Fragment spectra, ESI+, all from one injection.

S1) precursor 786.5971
strong (>30%): 184.0739
medium (5-30%): 86.1046 125.0006 [C2H6O4P+] 127.0986 142.9588 204.0818 [C15H10N+] 265.2760 272.1942 304.2560 329.1670 347.2327 [C18H36O4P+] 411.1898 563.2978 601.4396 605.5528 638.9752 648.6392 701.2964 705.3029 784.5928 784.6417 786.5933 [C44H85NO8P+ precursor]
Annotation?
[M+H]+ of PC 36:2, C44H84NO8P (rule-based lipid annotation). Retention 7.0 min.

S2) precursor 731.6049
strong (>30%): 184.0735
medium (5-30%): 86.0985 95.0876 123.9142 131.0373 186.0841 200.9336 222.1131 [C12H16NO3+] 237.2281 239.2471 [C15H31N2+] 273.0380 343.2433 [C26H31+] 355.1708 363.2180 377.1854 415.1785 419.2469 447.1963 496.3273 543.0457 710.8791 720.0405
Annotation?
Level 3: SM 36:1;O2 | C41H83N2O6P | [M+H]+. Retention 7.1 min.

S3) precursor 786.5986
strong (>30%): 184.0733
medium (5-30%): 80.0520 125.0075 140.0715 [C7H10NO2+] 148.9360 186.0849 205.0885 318.9014 355.2306 377.1852 [C21H30O4P+] 388.1313 397.2068 476.8414 581.0097 602.8986 605.5570 609.1722 646.2725 689.6309 782.5638 783.5457 786.5950 [C44H85NO8P+ precursor]
Identity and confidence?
[M+H]+ of PC 36:2, C44H84NO8P (rule-based lipid annotation). Retention 7.1 min.

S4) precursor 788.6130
strong (>30%): 184.0729
medium (5-30%): 66.0427 120.9665 131.8416 173.0938 174.1022 185.0773 327.1826 371.1594 [C18H28O6P+] 417.1445 421.2283 447.1493 450.8898 452.8547 508.2929 515.2543 516.1978 573.2393 606.5510 651.5228 786.6137 788.6055
What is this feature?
Lipid: PC 36:1 (C44H86NO8P, [M+H]+). Retention 7.1 min.

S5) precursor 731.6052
strong (>30%): 184.0740
medium (5-30%): 166.1532 185.0754 335.2085 [C15H32N2O4P+] 393.2622 451.2786 589.5191 590.5366 591.5347
weak (<5%): 142.9493 150.1221 182.0923 263.1984 [C17H27O2+] 317.0934 333.2370 369.1327 392.2816 421.3015 432.1493 439.2029 452.2335 592.5225
What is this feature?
SM 36:1;O2, C41H83N2O6P, [M+H]+; sphingomyelin by its class-specific fragments. Retention 7.7 min.

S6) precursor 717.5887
strong (>30%): 184.0736 577.5148
medium (5-30%): 104.0491 [C7H6N+] 104.1059 [C5H14NO+] 109.1014 [C8H13+] 185.0770 234.1912 327.0893 376.9688 377.2678 391.1563 415.2058 415.2876 417.2909 419.3090 421.2870 425.3043 [C21H46O6P+] 432.2648 461.4446 575.5023 578.5225 [C33H73NO4P+] 578.5764
Which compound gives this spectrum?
Level 3: SM 35:1;O2 | C40H81N2O6P | [M+H]+. Retention 7.8 min.

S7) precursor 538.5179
strong (>30%): 264.2684 [C18H34N+] 282.2778 [C18H36NO+]
medium (5-30%): 86.0972 89.0588 140.0715 [C7H10NO2+] 166.0841 180.8203 184.0739 208.0684 219.1072 225.1182 227.1000 242.9260 248.1026 264.2969 282.3012 287.2099 303.2861 309.1369 419.1489 476.4419 [C31H58NO2+ loss of C3H10O] 536.6116
Annotation?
Head-group and chain ions give ceramide: Cer 18:1;O2/16:0, C34H67NO3, [M+H]+. Retention 8.5 min.

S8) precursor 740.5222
strong (>30%): 184.0741 313.2733 [C19H37O3+] 599.5026 [C39H67O4+]
medium (5-30%): 79.0562 95.0835 109.0996 113.1347 121.1059 133.0984 159.1127 164.1171 185.0766 203.1808 306.2806 [C20H36NO+] 314.2766 330.2764 362.2791 [C19H41NO3P+] 454.2999 495.5801 600.5104 [C35H71NO4P+] 601.5110 603.5352 [C39H71O4+]
Identity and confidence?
Composition C41H75NO8P+; not identified further. Likely class: Glycerophospholipids. Estimated probability 0.99. Retention 9.5 min.

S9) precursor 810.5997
strong (>30%): 184.0736
medium (5-30%): 124.9985 [C2H6O4P+] 144.1091 146.0774 148.0566 148.0859 149.0694 150.0613 150.1075 177.1371 185.0746 227.1988 [C14H27O2+] 500.1784 505.3443 [C30H50O4P+] 551.3455 [C31H52O6P+] 607.4087 [C35H60O6P+] 626.5298 649.5258 747.4791 748.4849 750.5178 810.6079 [C46H85NO8P+ precursor]
Identity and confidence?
Fragments are those of a phosphatidylcholine. Mass fits PC 38:4, C46H84NO8P, as [M+H]+. Retention 10.7 min.

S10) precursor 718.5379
strong (>30%): 575.5024 [C37H67O4+] 577.5171 [C37H69O4+] 578.5210
medium (5-30%): 83.0861 [C6H11+] 88.0113 95.0880 97.0976 111.1225 123.1167 [C9H15+] 124.1244 137.1299 138.1326 145.0892 153.0542 [C8H9O3+] 184.0764 261.2220 [C18H29O+] 282.2751 339.2886 [C21H39O3+] 393.2350 576.5012 578.4688 718.5454 [C39H77NO8P+ precursor]
Which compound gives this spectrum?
Composition C39H77NO8P+; not identified further. Likely class: Glycerophospholipids. Estimated probability 0.99. Retention 11.0 min.

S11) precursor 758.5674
strong (>30%): 184.0739
medium (5-30%): 86.0972 [C5H12N+] 167.9929 183.8831 184.0422 184.1074 211.0900 273.1626 419.2425 421.2352 [C20H38O7P+] 441.2466 536.0222 592.4499 614.5513 [C40H72NO3+] 615.5915 [C38H79O5+] 619.2961 621.5292 643.4100 695.4603 696.4619 755.4689 758.5786
Best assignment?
[M+H]+ of PC 34:2, C42H80NO8P (rule-based lipid annotation). Retention 11.0 min.

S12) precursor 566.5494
strong (>30%): 264.2693 [C18H34N+] 282.2786 [C18H36NO+]
medium (5-30%): 132.1041 236.2333 237.2520 252.2682 [C17H34N+] 253.2714 264.3132 265.2712 282.3127 308.3016 452.4914 510.5624 [C34H72NO+ loss of C2O2] 520.5839 548.5353 [C36H70NO2+ loss of H2O] 549.5425 563.4810 566.5533 [C36H72NO3+ precursor]
weak (<5%): 195.2009 254.2852 [C17H36N+] 369.2161 421.2386
Best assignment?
Level 3: Cer 18:1;O2/18:0 | C36H71NO3 | [M+H]+. Retention 11.8 min.

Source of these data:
Mass spectrometer: maXis
Run type: blank
Dataset: Bicarbonate and Pseudomonas 3D
Accession: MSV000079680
